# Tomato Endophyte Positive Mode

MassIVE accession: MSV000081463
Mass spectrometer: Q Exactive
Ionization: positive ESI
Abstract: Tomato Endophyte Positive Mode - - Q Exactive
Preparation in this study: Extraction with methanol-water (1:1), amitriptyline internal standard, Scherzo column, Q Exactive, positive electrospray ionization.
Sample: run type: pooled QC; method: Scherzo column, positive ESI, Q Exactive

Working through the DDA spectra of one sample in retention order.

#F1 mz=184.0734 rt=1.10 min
71.0734/4.7|86.0967/80.5 C5H12N+ (loss of H3PO4)|98.9844/8.0 H4O4P+ (loss of C5H11N)|104.1073/3.4 C5H14NO+ choline|125.0001/66.9 C2H6O4P+ (loss of C3H9N)|184.0737/100.0 C5H15NO4P+ precursor
Assignment: Phosphocholine, C5H15NO4P, [M]+, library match (level 2). SMILES C(C[N+](C)(C)C)OP(=O)(O)O. Belongs to Organonitrogen compounds.

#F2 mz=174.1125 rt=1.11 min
70.0655/0.8|79.0546/3.6 C6H7+ (loss of C2H9NO3)|84.0810/21.6 C5H10N+ (loss of C3H6O3)|97.0650/1.8 C6H9O+ (loss of C2H7NO2)|128.0710/2.0 C6H10NO2+ (loss of C2H6O)|128.1072/26.2 C7H14NO+ (loss of CH2O2)|132.9586/1.2|174.1128/100.0 C8H16NO3+ precursor
Assignment: Likely formula C8H15NO3 ([M+H]+, ion C8H16NO3+). Estimated probability 0.97.

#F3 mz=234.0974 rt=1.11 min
70.0656/4.1 C4H8N+ (loss of C5H8O6)|72.9375/4.7|74.0604/17.0 C3H8NO+ (loss of C6H8O5)|84.0448/4.2 C4H6NO+ (loss of C5H10O5)|84.0810/7.2 C5H10N+ (loss of C4H6O6)|85.0287/9.5 C4H5O2+ (loss of C5H11NO4)|86.0602/7.3 C4H8NO+ (loss of C5H8O5)|87.0316/11.6|90.0551/30.7 C3H8NO2+ (loss of C6H8O4)|90.9478/6.6|97.0286/45.9 C5H5O2+ (loss of C4H11NO4)|98.0603/6.4 C5H8NO+ (loss of C4H8O5)|99.0442/5.2 C5H7O2+ (loss of C4H9NO4)|102.0551/44.9 C4H8NO2+ (loss of C5H8O4)|112.0395/21.7 C5H6NO2+ (loss of C4H10O4)|118.0865/16.6 C5H12NO2+ (loss of C4H4O4)|122.0602/13.0 C7H8NO+ (loss of C2H8O5)|126.0553/6.9 C6H8NO2+ (loss of C3H8O4)|127.0392/15.4 C6H7O3+ (loss of C3H9NO3)|131.9508/16.6|140.0709/5.6 C7H10NO2+ (loss of C2H6O4)|143.0580/29.0|144.9586/7.5|149.9613/14.0|151.9770/5.2|152.0709/5.9 C8H10NO2+ (loss of CH6O4)|161.0686/11.4|162.9694/4.0|168.0659/14.5 C8H10NO3+ (loss of CH6O3)|170.0814/28.6 C8H12NO3+ (loss of CH2O2 + H2O)|173.9610/9.5|185.9612/10.7|188.0921/45.2 C8H14NO4+ (loss of CH2O2)|215.9719/5.2|216.0872/100.0 C9H14NO5+ (loss of H2O)|234.0976/50.0 C9H16NO6+ precursor
Assignment: Ion formula C9H16NO6+; adduct and structure open. Likely class: Carboxylic acids and derivatives. Estimated probability 1.00.

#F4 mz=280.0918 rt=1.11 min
86.0966/19.4 C5H12N+ (loss of C3H8NaO6P)|104.1072/78.8 C5H14NO+ choline|221.0191/100.0 C5H11NaO6P+ from *CCOP(=O)([O-])OCC(O)CO|280.0922/45.9 C8H20NNaO6P+ precursor
Assignment: Best structure, with high confidence: Glycero-3-phosphocholine, C[N+](C)(C)CCOP(=O)([O-])OCC(O)CO (C8H20NO6P, [M+Na]+). Likely class: Glycerophospholipids. Estimated probability 0.98.
Possible structures for C8H20NO6P [M+Na]+ (probability): Glycero-3-phosphocholine, C[N+](C)(C)CCOP(=O)([O-])OCC(O)CO 0.98; not listed 0.02

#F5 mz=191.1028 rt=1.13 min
84.0447/100.0 C4H6NO+ (loss of C3H9NO3)|85.0286/5.0 C4H5O2+ (loss of C3H10N2O2)|98.9755/5.8|102.0551/3.0|127.0869/7.6 C6H11N2O+ (loss of CH2O2 + H2O)|128.0708/72.1 C6H10NO2+ (loss of CH5NO2)|130.0501/25.7 C5H8NO3+ (loss of C2H7NO)|156.0661/4.6 C7H10NO3+ (loss of H2O + NH3)|173.0925/14.7 C7H13N2O3+ (loss of H2O)|174.0764/64.7 C7H12NO4+ (loss of NH3)|191.1030/10.5 C7H15N2O4+ precursor
Assignment: Likely formula C7H14N2O4 ([M+H]+, ion C7H15N2O4+). Estimated probability 0.99.
Possible structures for C7H14N2O4 [M+H]+ (probability): n5-(2-hydroxyethyl)-l-glutamine, NC(CCC(=O)NCCO)C(=O)O 0.41; not listed 0.59

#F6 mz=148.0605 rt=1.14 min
84.0446/100.0 C4H6NO+ (loss of CH2O2 + H2O)|102.0551/23.8 C4H8NO2+ (loss of CH2O2)|130.0501/16.2 C5H8NO3+ (loss of H2O)|148.0606/3.2 C5H10NO4+ precursor
Assignment: Best structure, with high confidence: glutamic acid, NC(CCC(=O)O)C(=O)O (C5H9NO4, [M+H]+). Likely class: Carboxylic acids and derivatives. Estimated probability 0.94.
Possible structures for C5H9NO4 [M+H]+ (probability): glutamic acid, NC(CCC(=O)O)C(=O)O 0.94; not listed 0.06

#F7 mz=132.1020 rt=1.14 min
74.0240/2.2 C2H4NO2+ (loss of C4H10)|84.0447/12.3 C4H6NO+ (loss of C2H8O)|85.0481/1.5|86.0321/1.1|86.0485/5.9|86.0602/17.3 C4H8NO+ (loss of C2H6O)|86.0967/2.1 C5H12N+ (loss of CH2O2)|87.0555/1.1|90.0550/0.5|132.1022/100.0 C6H14NO2+ precursor
Assignment: Likely formula C6H13NO2 ([M+H]+, ion C6H14NO2+). Estimated probability 1.00.
Possible structures for C6H13NO2 [M+H]+ (probability): Leucine, CC(C)CC(N)C(=O)O 0.26; Isoleucine, CCC(C)C(N)C(=O)O 0.05; not listed 0.69

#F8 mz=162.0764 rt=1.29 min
74.0604/6.5|84.0447/100.0 C4H6NO+ (loss of C2H6O3)|102.0552/12.1 C4H8NO2+ from *CCC(N)C(=O)O|116.0708/45.7 C5H10NO2+ (loss of CH2O2)|130.0502/21.2 C5H8NO3+ (loss of CH4O)|145.0498/8.2 C6H9O4+ (loss of NH3)|162.0766/5.3 C6H12NO4+ precursor
Assignment: C6H11NO4, seen as [M+H]+. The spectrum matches Glutamic acid gamma methyl ester, COC(=O)CCC(N)C(=O)O (MSI level 2).
